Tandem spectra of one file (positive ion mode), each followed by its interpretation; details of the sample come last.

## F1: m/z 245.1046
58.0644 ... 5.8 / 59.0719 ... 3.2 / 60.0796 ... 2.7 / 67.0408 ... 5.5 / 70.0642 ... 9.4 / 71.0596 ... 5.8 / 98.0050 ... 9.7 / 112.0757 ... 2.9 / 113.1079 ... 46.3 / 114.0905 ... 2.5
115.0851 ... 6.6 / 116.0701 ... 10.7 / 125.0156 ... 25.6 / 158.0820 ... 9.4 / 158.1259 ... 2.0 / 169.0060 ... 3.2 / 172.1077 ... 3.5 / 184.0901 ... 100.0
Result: The ion is C9H17N4O2S+. Retention 316 s.
Assigned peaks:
m/z 58.0644 C3H8N+ (C6H9N3O2S lost)
m/z 70.0642 C4H8N+ (C5H9N3O2S lost)
m/z 71.0596 C3H7N2+ (C6H10N2O2S lost)
m/z 98.0050 C4H4NS+ (C5H13N3O2 lost)
m/z 113.1079 C6H13N2+ (C3H4N2O2S lost)
m/z 115.0851 C5H11N2O+ (C4H6N2OS lost)
m/z 116.0701 C5H10NO2+ (C4H7N3S lost)
m/z 125.0156 C5H5N2S+ (C4H12N2O2 lost)
m/z 184.0901 C8H14N3S+ (CH3NO2 lost)

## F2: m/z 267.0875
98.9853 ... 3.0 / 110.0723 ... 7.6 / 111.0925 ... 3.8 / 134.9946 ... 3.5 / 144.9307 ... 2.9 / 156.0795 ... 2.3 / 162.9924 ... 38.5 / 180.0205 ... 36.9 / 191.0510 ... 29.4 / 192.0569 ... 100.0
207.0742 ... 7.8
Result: The ion is C9H16N4NaO2S+. This ion alone may not settle the call. Retention 316 s.
Assigned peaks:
m/z 162.9924 C5H4N2NaOS+ (C4H12N2O lost)
m/z 192.0569 C7H11N3NaS+ (C2H5NO2 lost)

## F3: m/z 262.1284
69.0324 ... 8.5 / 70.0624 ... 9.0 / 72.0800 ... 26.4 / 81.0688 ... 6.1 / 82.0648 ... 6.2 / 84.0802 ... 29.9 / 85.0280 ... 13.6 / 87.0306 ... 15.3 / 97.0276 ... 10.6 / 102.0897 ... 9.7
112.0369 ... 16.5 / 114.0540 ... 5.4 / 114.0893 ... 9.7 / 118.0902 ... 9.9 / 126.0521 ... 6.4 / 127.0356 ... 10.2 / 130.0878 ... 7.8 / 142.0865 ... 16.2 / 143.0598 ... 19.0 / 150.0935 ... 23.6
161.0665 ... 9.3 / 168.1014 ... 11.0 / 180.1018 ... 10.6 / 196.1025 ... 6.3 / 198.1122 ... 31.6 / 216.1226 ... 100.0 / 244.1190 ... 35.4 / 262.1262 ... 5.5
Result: The ion is C11H20NO6+. Class: Carboxylic acids and derivatives. Retention 320 s.
Candidates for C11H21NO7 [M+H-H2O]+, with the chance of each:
N-(1-Deoxy-1-fructosyl)valine, CC(C)C(NCC1(O)OC(CO)C(O)C1O)C(=O)O, p=0.15
CC(C)C(NCC(=O)C(O)C(O)C(O)CO)C(=O)O, p=0.10
N-(1-deoxy-fructopyranos-1-yl)-valine betaine, CC(C)C(NCC1(O)OCC(O)C(O)C1O)C(=O)O, p=0.04
not listed, p=0.71
Assigned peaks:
m/z 69.0324 C4H5O+ (C7H15NO5 lost)
m/z 72.0800 C4H10N+ (C7H10O6 lost)
m/z 81.0688 C6H9+ (C5H11NO6 lost)
m/z 82.0648 C5H8N+ (C6H12O6 lost)
m/z 84.0802 C5H10N+ (C6H10O6 lost)
m/z 85.0280 C4H5O2+ (C7H15NO4 lost)
m/z 97.0276 C5H5O2+ (C6H15NO4 lost)
m/z 102.0897 C5H12NO+ (C6H8O5 lost)
m/z 114.0540 C5H8NO2+ (C6H12O4 lost)
m/z 114.0893 C6H12NO+ (C5H8O5 lost)
m/z 142.0865 C7H12NO2+ (C4H8O4 lost)
m/z 168.1014 C9H14NO2+ (C2H6O4 lost)
m/z 180.1018 C10H14NO2+ (CH6O4 lost)
m/z 198.1122 C10H16NO3+ (CH2O2 + H2O lost)
m/z 216.1226 C10H18NO4+ (CH2O2 lost)
m/z 244.1190 C11H18NO5+ (H2O lost)
m/z 262.1262 C11H20NO6+ (precursor)

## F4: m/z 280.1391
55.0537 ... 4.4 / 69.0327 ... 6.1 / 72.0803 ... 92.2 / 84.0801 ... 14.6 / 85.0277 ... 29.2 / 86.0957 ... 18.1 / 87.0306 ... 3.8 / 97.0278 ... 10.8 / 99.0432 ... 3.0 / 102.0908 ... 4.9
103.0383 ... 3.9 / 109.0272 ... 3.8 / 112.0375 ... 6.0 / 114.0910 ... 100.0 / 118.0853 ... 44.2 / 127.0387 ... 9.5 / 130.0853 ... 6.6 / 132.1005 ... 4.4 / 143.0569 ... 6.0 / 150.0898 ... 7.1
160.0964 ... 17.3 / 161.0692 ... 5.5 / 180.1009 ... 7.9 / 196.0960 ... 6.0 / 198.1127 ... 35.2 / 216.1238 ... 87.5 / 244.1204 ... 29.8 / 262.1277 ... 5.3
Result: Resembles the [M+H]+ spectrum of a known compound (CC(C)(C)C(N)C(=O)OCC(=O)C(O)C(O)C(O)CO, m/z 294.1547); the precursor differs by -CH2. (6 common, 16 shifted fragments) Ion C11H22NO7+, neutral C11H21NO7. The scaffold is a hypothesis. Retention 320 s.
Assigned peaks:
m/z 55.0537 C4H7+
m/z 72.0803 C4H10N+
m/z 84.0801 C5H10N+ (C6H12O7 lost)
m/z 85.0277 C4H5O2+ (C7H17NO5 lost)
m/z 86.0957 C5H12N+ (C6H10O7 lost)
m/z 97.0278 C5H5O2+ (C6H17NO5 lost)
m/z 102.0908 C5H12NO+ (C6H10O6 lost)
m/z 114.0910 C6H12NO+ (C5H10O6 lost)
m/z 118.0853 C5H12NO2+ (C6H10O5 lost)
m/z 130.0853 C6H12NO2+ (C5H10O5 lost)
m/z 132.1005 C6H14NO2+ (C5H8O5 lost)
m/z 150.0898 C9H12NO+ (C2H10O6 lost)
m/z 196.0960 C10H14NO3+ (CH8O4 lost)
m/z 198.1127 C10H16NO3+ (CH6O4 lost)
m/z 216.1238 C10H18NO4+ (CH2O2 + H2O lost)
m/z 262.1277 C11H20NO6+ (H2O lost)

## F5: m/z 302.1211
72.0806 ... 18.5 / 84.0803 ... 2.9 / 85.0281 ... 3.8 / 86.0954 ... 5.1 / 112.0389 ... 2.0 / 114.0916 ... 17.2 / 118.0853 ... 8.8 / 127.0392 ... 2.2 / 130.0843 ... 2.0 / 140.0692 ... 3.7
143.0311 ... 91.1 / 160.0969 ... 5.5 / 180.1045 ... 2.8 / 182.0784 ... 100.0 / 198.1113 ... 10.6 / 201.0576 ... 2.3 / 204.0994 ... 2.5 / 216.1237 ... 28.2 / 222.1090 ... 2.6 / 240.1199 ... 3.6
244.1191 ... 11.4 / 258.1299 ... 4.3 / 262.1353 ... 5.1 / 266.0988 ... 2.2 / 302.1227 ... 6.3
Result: Ion C11H21NNaO7+, likely [M+Na]+ of C11H21NO7; structure open. Retention 320 s.
Assigned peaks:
m/z 72.0806 C4H10N+
m/z 86.0954 C5H12N+
m/z 114.0916 C6H12NO+ (C5H9NaO6 lost)
m/z 118.0853 C5H12NO2+ (C6H9NaO5 lost)
m/z 143.0311 C4H8NaO4+ (C7H13NO3 lost)
m/z 160.0969 C7H14NO3+ (C4H7NaO4 lost)
m/z 216.1237 C10H18NO4+ (CH3NaO3 lost)
m/z 244.1191 C11H18NO5+ (H3NaO2 lost)
m/z 258.1299 C10H21NNaO5+ (CO2 lost)
m/z 302.1227 C11H21NNaO7+ (precursor)

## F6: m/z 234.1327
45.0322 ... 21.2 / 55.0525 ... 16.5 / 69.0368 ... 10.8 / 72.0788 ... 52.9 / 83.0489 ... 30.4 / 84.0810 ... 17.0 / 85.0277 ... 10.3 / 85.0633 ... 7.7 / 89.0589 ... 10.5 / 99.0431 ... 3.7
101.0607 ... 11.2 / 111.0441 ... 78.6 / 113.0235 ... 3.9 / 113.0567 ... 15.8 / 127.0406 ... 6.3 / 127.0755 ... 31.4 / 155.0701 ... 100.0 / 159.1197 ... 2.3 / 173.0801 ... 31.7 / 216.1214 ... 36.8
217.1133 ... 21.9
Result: Ion formula probably C10H20NO5+. Retention 320 s.
Assigned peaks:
m/z 45.0322 C2H5O+ (C8H15NO4 lost)
m/z 55.0525 C4H7+ (C6H13NO5 lost)
m/z 72.0788 C4H10N+ (C6H10O5 lost)
m/z 83.0489 C5H7O+ (C5H13NO4 lost)
m/z 84.0810 C5H10N+ (C5H10O5 lost)
m/z 85.0277 C4H5O2+ (C6H15NO3 lost)
m/z 85.0633 C5H9O+ (C5H11NO4 lost)
m/z 89.0589 C4H9O2+ (C6H11NO3 lost)
m/z 101.0607 C5H9O2+ (C5H11NO3 lost)
m/z 111.0441 C6H7O2+ (C4H13NO3 lost)
m/z 127.0755 C7H11O2+ (C3H9NO3 lost)
m/z 155.0701 C8H11O3+ (C2H9NO2 lost)
m/z 173.0801 C8H13O4+ (C2H7NO lost)
m/z 216.1214 C10H18NO4+ (H2O lost)

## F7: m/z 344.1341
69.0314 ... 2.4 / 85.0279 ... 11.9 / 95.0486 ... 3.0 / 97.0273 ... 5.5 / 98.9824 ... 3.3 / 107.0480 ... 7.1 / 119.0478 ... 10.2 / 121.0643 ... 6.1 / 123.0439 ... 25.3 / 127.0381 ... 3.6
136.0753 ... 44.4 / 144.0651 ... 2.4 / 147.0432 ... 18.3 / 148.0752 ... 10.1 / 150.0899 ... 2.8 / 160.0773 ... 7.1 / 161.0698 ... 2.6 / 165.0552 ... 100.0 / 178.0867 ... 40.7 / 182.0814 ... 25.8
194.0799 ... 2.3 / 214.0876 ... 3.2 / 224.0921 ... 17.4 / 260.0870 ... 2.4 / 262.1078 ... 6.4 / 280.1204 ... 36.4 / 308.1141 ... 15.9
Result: Ion C15H22NO8+, likely [M+H]+ of C15H21NO8; structure open. Class: Carboxylic acids and derivatives. Retention 322 s.
Candidates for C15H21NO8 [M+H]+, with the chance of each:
O=C(O)C(Cc1ccc(O)cc1)NC1OC(CO)C(O)C(O)C1O, p=0.10
N-Fructosyl tyrosine, O=C(O)C(Cc1ccc(O)cc1)NCC1(O)OC(CO)C(O)C1O, p=0.08
N-(1-deoxy-fructopyranos-1-yl)-tyrosine betaine, O=C(O)C(Cc1ccc(O)cc1)NCC1(O)OCC(O)C(O)C1O, p=0.08
O=C(O)C(Cc1ccc(O)cc1)NC1(CO)OC(CO)C(O)C1O, p=0.05
O=CC(NC(Cc1ccc(O)cc1)C(=O)O)C(O)C(O)C(O)CO (in silico), p=0.03
not listed, p=0.66
Assigned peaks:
m/z 85.0279 C4H5O2+
m/z 97.0273 C5H5O2+
m/z 107.0480 C7H7O+
m/z 119.0478 C8H7O+
m/z 121.0643 C8H9O+
m/z 123.0439 C7H7O2+
m/z 136.0753 C8H10NO+
m/z 147.0432 C9H7O2+ (C6H15NO6 lost)
m/z 148.0752 C9H10NO+ (C6H12O7 lost)
m/z 165.0552 C9H9O3+ (C6H13NO5 lost)
m/z 178.0867 C10H12NO2+ (C5H10O6 lost)
m/z 182.0814 C9H12NO3+ (C6H10O5 lost)
m/z 224.0921 C11H14NO4+ (C4H8O4 lost)
m/z 262.1078 C14H16NO4+ (CH6O4 lost)
m/z 308.1141 C15H18NO6+ (2 H2O lost)

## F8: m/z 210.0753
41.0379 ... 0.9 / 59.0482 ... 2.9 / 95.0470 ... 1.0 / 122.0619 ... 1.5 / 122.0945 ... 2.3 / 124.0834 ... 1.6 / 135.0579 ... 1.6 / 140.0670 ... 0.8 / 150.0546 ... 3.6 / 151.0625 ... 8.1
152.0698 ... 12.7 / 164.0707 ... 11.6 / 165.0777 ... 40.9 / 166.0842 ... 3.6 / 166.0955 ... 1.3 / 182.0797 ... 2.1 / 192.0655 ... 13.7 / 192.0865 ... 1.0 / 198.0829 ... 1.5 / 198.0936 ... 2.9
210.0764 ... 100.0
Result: The ion is C10H12NO4+. Retention 322 s.
Assigned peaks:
m/z 59.0482 C3H7O+ (C7H5NO3 lost)
m/z 122.0945 C8H12N+ (C2O4 lost)
m/z 150.0546 C8H8NO2+ (C2H4O2 lost)
m/z 152.0698 C8H10NO2+ (C2H2O2 lost)
m/z 164.0707 C9H10NO2+ (CH2O2 lost)
m/z 166.0842 C9H12NO2+ (CO2 lost)
m/z 182.0797 C9H12NO3+ (CO lost)
m/z 192.0655 C10H10NO3+ (H2O lost)
m/z 210.0764 C10H12NO4+ (precursor)

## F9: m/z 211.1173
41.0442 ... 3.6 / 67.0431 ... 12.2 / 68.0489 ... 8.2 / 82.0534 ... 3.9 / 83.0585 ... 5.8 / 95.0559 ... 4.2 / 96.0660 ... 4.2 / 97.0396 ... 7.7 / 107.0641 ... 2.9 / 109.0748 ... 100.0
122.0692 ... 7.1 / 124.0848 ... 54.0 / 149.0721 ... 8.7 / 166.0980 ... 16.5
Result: The ion is C9H15N4O2+. Class: Carboxylic acids and derivatives. Retention 323 s.
Assigned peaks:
m/z 68.0489 C4H6N+ (C5H9N3O2 lost)
m/z 83.0585 C4H7N2+ (C5H8N2O2 lost)
m/z 97.0396 C4H5N2O+ (C5H10N2O lost)
m/z 109.0748 C6H9N2+ (C3H6N2O2 lost)
m/z 122.0692 C6H8N3+ (C3H7NO2 lost)
m/z 124.0848 C6H10N3+ (C3H5NO2 lost)
m/z 149.0721 C8H9N2O+ (CH6N2O lost)
m/z 166.0980 C8H12N3O+ (CH3NO lost)

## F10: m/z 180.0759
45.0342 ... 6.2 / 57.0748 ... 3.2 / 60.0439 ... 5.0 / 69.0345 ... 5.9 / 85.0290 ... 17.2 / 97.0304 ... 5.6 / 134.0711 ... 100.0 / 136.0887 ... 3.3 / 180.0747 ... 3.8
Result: Ion C8H10N3O2+, likely [M+H]+ of C8H9N3O2; structure open. Retention 327 s.
Candidates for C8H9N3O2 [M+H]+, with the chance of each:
5,6,7,8-tetrahydropyrido[3,4-b]pyrazine-7-carboxylic acid, O=C(O)C1Cc2nccnc2CN1, p=0.11
not listed, p=0.89
Assigned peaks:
m/z 45.0342 C2H5O+ (C6H5N3O lost)
m/z 60.0439 C2H6NO+ (C6H4N2O lost)
m/z 69.0345 C4H5O+ (C4H5N3O lost)
m/z 85.0290 C4H5O2+ (C4H5N3 lost)
m/z 134.0711 C7H8N3+ (CH2O2 lost)
m/z 180.0747 C8H10N3O2+ (precursor)

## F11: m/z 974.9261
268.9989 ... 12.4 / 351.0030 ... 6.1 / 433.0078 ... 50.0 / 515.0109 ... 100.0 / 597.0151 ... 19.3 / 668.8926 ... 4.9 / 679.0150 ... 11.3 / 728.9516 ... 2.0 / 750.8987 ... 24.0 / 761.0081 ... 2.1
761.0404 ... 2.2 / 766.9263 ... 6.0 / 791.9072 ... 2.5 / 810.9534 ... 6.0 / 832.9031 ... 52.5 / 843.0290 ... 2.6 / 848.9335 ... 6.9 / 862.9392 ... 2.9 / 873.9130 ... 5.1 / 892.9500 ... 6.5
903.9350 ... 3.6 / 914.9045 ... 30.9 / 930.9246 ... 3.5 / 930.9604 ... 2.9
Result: No confident match or formula. Retention 334 s.

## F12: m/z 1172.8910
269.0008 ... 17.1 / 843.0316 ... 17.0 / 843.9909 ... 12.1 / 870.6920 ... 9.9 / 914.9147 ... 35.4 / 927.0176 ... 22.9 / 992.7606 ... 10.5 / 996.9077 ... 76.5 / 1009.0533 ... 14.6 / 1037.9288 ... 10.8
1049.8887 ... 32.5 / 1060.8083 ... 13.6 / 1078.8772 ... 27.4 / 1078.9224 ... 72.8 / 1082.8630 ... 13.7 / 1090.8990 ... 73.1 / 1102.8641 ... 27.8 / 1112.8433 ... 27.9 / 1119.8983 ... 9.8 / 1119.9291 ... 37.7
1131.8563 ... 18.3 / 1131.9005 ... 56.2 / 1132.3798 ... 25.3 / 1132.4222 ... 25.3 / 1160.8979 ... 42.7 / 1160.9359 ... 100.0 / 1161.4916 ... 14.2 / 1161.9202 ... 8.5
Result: Unassigned. Retention 339 s.

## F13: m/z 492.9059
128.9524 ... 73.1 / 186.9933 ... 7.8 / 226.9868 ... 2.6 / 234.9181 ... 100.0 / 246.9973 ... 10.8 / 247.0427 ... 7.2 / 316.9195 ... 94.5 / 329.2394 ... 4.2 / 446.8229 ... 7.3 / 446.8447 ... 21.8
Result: No annotation. Retention 340 s.

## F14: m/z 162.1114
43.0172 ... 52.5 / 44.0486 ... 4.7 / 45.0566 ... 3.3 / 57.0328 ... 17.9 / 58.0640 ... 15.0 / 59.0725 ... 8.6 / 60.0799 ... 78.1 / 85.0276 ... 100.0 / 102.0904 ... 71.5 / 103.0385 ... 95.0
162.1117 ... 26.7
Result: The ion is C7H16NO3+. Retention 340 s.
Assigned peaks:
m/z 43.0172 C2H3O+ (C5H13NO2 lost)
m/z 44.0486 C2H6N+ (C5H10O3 lost)
m/z 57.0328 C3H5O+ (C4H11NO2 lost)
m/z 58.0640 C3H8N+ (C4H8O3 lost)
m/z 60.0799 C3H10N+ (C4H6O3 lost)
m/z 85.0276 C4H5O2+ (C3H11NO lost)
m/z 102.0904 C5H12NO+ (C2H4O2 lost)
m/z 103.0385 C4H7O3+ (C3H9N lost)
m/z 162.1117 C7H16NO3+ (precursor)

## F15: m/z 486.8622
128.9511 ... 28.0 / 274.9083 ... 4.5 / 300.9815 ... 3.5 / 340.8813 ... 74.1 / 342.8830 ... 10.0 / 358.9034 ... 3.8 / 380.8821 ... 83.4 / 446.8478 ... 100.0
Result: No confident match or formula. Retention 340 s.

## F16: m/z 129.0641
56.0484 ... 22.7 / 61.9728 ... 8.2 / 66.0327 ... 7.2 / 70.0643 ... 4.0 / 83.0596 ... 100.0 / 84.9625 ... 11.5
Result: Ion C5H9N2O2+, likely [M+H]+ of C5H8N2O2; structure open. Class: Carboxylic acids and derivatives. Retention 341 s.
Candidates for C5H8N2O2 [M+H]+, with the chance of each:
3-methyl-4,5-dihydro-1H-pyrazole-5-carboxylic acid, CC1=NNC(C(=O)O)C1, p=0.09
2-Amino-4-cyanobutanoic acid, N#CCCC(N)C(=O)O, p=0.06
2-methyl-4,5-dihydro-1H-imidazole-5-carboxylic acid, CC1=NCC(C(=O)O)N1, p=0.05
1,4,5,6-tetrahydropyridazine-6-carboxylic acid, O=C(O)C1CCC=NN1, p=0.04
not listed, p=0.76
Assigned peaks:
m/z 56.0484 C3H6N+ (C2H3NO2 lost)
m/z 66.0327 C4H4N+ (CH5NO2 lost)
m/z 83.0596 C4H7N2+ (CH2O2 lost)

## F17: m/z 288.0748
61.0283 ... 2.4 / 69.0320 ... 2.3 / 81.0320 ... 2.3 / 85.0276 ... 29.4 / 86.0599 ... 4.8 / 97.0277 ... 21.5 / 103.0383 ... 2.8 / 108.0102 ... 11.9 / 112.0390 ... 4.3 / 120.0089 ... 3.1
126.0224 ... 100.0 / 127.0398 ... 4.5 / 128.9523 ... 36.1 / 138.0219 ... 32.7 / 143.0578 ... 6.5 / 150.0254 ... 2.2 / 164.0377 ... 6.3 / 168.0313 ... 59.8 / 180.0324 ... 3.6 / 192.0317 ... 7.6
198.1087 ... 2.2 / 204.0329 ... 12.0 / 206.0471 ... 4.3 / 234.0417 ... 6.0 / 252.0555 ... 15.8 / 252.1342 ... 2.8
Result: Ion C8H18NO8S+, likely [M+H]+ of C8H17NO8S; structure open. Retention 342 s.
Candidates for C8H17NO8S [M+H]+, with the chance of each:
O=C(CNCCS(=O)(=O)O)C(O)C(O)C(O)CO, p=0.24
O=CC(NCCS(=O)(=O)O)C(O)C(O)C(O)CO (in silico), p=0.12
not listed, p=0.64
Assigned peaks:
m/z 85.0276 C4H5O2+
m/z 86.0599 C4H8NO+
m/z 97.0277 C5H5O2+ (C3H13NO6S lost)
m/z 108.0102 C2H6NO2S+ (C6H12O6 lost)
m/z 112.0390 C5H6NO2+ (C3H12O6S lost)
m/z 126.0224 C2H8NO3S+ (C6H10O5 lost)
m/z 127.0398 C6H7O3+ (C2H11NO5S lost)
m/z 138.0219 C3H8NO3S+ (C5H10O5 lost)
m/z 164.0377 C5H10NO3S+ (C3H8O5 lost)
m/z 168.0313 C4H10NO4S+ (C4H8O4 lost)
m/z 192.0317 C6H10NO4S+ (C2H8O4 lost)
m/z 204.0329 C7H10NO4S+ (CH8O4 lost)
m/z 206.0471 C7H12NO4S+ (CH6O4 lost)
m/z 234.0417 C8H12NO5S+ (3 H2O lost)
m/z 252.0555 C8H14NO6S+ (2 H2O lost)

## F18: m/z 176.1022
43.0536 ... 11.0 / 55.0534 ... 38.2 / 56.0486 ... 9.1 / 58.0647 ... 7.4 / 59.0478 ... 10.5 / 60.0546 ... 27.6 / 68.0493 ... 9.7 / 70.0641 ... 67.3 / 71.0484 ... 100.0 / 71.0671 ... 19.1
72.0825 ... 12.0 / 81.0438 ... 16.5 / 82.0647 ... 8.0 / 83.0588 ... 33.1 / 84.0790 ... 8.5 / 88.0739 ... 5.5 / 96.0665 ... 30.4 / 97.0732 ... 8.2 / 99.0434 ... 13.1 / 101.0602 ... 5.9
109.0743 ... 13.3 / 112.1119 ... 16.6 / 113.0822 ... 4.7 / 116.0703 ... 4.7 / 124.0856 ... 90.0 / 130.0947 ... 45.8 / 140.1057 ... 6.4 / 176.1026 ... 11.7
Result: Ion C6H14N3O3+, likely [M+H]+ of C6H13N3O3; structure open. Retention 344 s.
Candidates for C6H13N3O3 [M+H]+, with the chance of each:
5-Guanidino-2-hydroxypentanoic acid, N=C(N)NCCCC(O)C(=O)O, p=0.28
not listed, p=0.72
Assigned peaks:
m/z 43.0536 C3H7+ (C3H7N3O3 lost)
m/z 55.0534 C4H7+ (C2H7N3O3 lost)
m/z 56.0486 C3H6N+ (C3H8N2O3 lost)
m/z 58.0647 C3H8N+ (C3H6N2O3 lost)
m/z 59.0478 C3H7O+ (C3H7N3O2 lost)
m/z 68.0493 C4H6N+ (C2H8N2O3 lost)
m/z 70.0641 C4H8N+ (C2H6N2O3 lost)
m/z 71.0484 C4H7O+ (C2H7N3O2 lost)
m/z 81.0438 C4H5N2+ (C2H9NO3 lost)
m/z 82.0647 C5H8N+ (CH6N2O3 lost)
m/z 83.0588 C4H7N2+ (C2H7NO3 lost)
m/z 84.0790 C5H10N+ (CH4N2O3 lost)
m/z 88.0739 C4H10NO+ (C2H4N2O2 lost)
m/z 99.0434 C5H7O2+ (CH7N3O lost)
m/z 101.0602 C5H9O2+ (CH5N3O lost)
m/z 116.0703 C5H10NO2+ (CH4N2O lost)
m/z 176.1026 C6H14N3O3+ (precursor)

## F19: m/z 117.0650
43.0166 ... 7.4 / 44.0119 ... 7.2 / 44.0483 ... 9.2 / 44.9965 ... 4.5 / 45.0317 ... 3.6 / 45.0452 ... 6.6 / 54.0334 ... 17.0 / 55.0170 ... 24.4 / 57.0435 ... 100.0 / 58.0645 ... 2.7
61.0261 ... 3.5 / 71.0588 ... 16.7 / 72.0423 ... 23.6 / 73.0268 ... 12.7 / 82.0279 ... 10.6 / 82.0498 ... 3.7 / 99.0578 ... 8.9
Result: Ion C4H9N2O2+, likely [M+H]+ of C4H8N2O2; structure open. Class: Carboxylic acids and derivatives. Retention 344 s.
Candidates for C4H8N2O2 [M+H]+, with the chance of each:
3-(aminomethylideneamino)propanoic acid, NC=NCCC(=O)O, p=0.41
5,5-diaminooxolan-2-one, NC1(N)CCC(=O)O1, p=0.04
4,4-diaminobut-3-enoic acid, NC(N)=CCC(=O)O, p=0.04
4,6-dihydro-1H-pyrimidine-5,5-diol, OC1(O)CN=CNC1, p=0.04
not listed, p=0.47
Assigned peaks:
m/z 43.0166 C2H3O+ (C2H6N2O lost)
m/z 44.0119 CH2NO+ (C3H7NO lost)
m/z 44.0483 C2H6N+ (C2H3NO2 lost)
m/z 44.9965 CHO2+ (C3H8N2 lost)
m/z 54.0334 C3H4N+ (CH5NO2 lost)
m/z 55.0170 C3H3O+ (CH6N2O lost)
m/z 57.0435 C2H5N2+ (C2H4O2 lost)
m/z 71.0588 C3H7N2+ (CH2O2 lost)
m/z 72.0423 C3H6NO+ (CH3NO lost)
m/z 73.0268 C3H5O2+ (CH4N2 lost)
m/z 82.0279 C4H4NO+ (H2O + NH3 lost)

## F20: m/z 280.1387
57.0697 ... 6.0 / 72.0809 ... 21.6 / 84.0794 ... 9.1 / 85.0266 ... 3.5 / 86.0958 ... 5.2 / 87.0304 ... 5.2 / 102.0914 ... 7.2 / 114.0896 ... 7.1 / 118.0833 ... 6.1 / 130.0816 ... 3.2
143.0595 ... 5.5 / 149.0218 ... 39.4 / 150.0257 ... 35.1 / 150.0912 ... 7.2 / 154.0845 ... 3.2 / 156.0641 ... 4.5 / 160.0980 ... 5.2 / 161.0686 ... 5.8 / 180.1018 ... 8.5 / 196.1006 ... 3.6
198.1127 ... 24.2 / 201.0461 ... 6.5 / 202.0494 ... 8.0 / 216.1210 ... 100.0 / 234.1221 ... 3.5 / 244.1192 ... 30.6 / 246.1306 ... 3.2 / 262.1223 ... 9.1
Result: Ion C11H22NO7+, likely [M+H]+ of C11H21NO7; structure open. Class: Carboxylic acids and derivatives. Retention 345 s.
Assigned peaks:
m/z 57.0697 C4H9+
m/z 72.0809 C4H10N+
m/z 84.0794 C5H10N+ (C6H12O7 lost)
m/z 86.0958 C5H12N+ (C6H10O7 lost)
m/z 102.0914 C5H12NO+ (C6H10O6 lost)
m/z 114.0896 C6H12NO+ (C5H10O6 lost)
m/z 149.0218 C8H5O3+ (C3H17NO4 lost)
m/z 150.0912 C9H12NO+ (C2H10O6 lost)
m/z 160.0980 C7H14NO3+ (C4H8O4 lost)
m/z 180.1018 C10H14NO2+ (CH8O5 lost)
m/z 198.1127 C10H16NO3+ (CH6O4 lost)
m/z 216.1210 C10H18NO4+ (CH2O2 + H2O lost)
m/z 244.1192 C11H18NO5+ (2 H2O lost)

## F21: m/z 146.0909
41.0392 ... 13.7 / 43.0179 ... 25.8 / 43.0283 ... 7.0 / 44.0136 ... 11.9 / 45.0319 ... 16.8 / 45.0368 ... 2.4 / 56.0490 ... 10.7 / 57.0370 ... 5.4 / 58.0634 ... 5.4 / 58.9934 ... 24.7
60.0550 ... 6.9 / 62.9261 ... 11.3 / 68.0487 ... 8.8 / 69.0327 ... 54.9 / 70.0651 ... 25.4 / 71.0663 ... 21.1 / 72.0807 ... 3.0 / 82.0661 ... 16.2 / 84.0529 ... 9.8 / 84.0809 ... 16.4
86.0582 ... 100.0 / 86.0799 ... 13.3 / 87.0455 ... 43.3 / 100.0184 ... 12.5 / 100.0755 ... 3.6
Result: C5H11N3O2, [M+H]+: 4-guanidinobutanoic acid or an isomer (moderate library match). C(CN=C(N)N)CC(=O)O. Belongs to Carboxylic acids and derivatives. Retention 346 s.
Assigned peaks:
m/z 41.0392 C3H5+ (C2H7N3O2 lost)
m/z 43.0179 C2H3O+ (C3H9N3O lost)
m/z 44.0136 CH2NO+ (C4H10N2O lost)
m/z 56.0490 C3H6N+ (C2H6N2O2 lost)
m/z 58.0634 C3H8N+ (C2H4N2O2 lost)
m/z 68.0487 C4H6N+ (CH6N2O2 lost)
m/z 69.0327 C4H5O+ (CH7N3O lost)
m/z 72.0807 C4H10N+ (CH2N2O2 lost)
m/z 86.0582 C4H8NO+ (CH4N2O lost)
m/z 87.0455 C4H7O2+ (CH5N3 lost)

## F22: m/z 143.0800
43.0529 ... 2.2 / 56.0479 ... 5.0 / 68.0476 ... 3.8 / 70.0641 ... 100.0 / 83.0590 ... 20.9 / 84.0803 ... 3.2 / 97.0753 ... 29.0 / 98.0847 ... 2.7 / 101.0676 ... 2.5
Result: Ion C6H11N2O2+, likely [M+H]+ of C6H10N2O2; structure open. Class: Carboxylic acids and derivatives. Retention 347 s.
Candidates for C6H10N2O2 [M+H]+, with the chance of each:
N=CN1CCCC1C(=O)O (in silico), p=0.14
4,5,6,7-tetrahydro-1H-1,3-diazepine-7-carboxylic acid, O=C(O)C1CCCN=CN1, p=0.04
1-methyl-5,6-dihydro-4H-pyrimidine-4-carboxylic acid, CN1C=NC(C(=O)O)CC1, p=0.03
not listed, p=0.79
Assigned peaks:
m/z 56.0479 C3H6N+ (C3H5NO2 lost)
m/z 70.0641 C4H8N+ (C2H3NO2 lost)
m/z 83.0590 C4H7N2+ (C2H4O2 lost)
m/z 97.0753 C5H9N2+ (CH2O2 lost)

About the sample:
Preparation in this study: UPLC-QTOF-MS of vinegar, positive mode.
Study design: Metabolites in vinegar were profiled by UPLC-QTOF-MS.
This injection: method: positive mode UPLC-QTOF; run type: pooled QC
Study: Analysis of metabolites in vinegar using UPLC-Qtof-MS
